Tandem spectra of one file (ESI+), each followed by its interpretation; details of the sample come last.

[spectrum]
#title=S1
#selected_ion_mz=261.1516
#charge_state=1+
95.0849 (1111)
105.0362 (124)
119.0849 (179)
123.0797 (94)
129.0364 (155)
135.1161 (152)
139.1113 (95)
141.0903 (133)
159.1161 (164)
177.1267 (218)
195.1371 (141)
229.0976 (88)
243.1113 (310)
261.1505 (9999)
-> The ion is best explained as C13H25O3S+. tR 2.3 min.

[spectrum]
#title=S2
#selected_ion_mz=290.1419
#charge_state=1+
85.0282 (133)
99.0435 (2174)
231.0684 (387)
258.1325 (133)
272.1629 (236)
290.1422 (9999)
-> Assigned ions: 231.0684 C10H15O4S+, 99.0435 C5H7O2+, 85.0282 C4H5O2+. Composition C13H24NO4S+; not identified further. Estimated probability 0.95. tR 3.1 min.

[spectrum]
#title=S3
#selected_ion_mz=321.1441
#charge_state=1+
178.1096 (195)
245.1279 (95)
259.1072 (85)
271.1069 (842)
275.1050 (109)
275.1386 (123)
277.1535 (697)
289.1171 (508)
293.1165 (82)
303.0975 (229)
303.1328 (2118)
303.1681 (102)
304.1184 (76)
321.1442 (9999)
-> Composition C16H21N2O5+; not identified further. Estimated probability 1.00. tR 3.0 min.

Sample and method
Source given for the study: environmental samples
MS platform: LTQ Orbitrap Elite
Sample metadata: setting: coastal pier, diel sampling; extract: PPL solid-phase extraction; method: positive mode DDA LC-MS/MS, LTQ Orbitrap Elite; material: seawater dissolved organic matter
Dataset: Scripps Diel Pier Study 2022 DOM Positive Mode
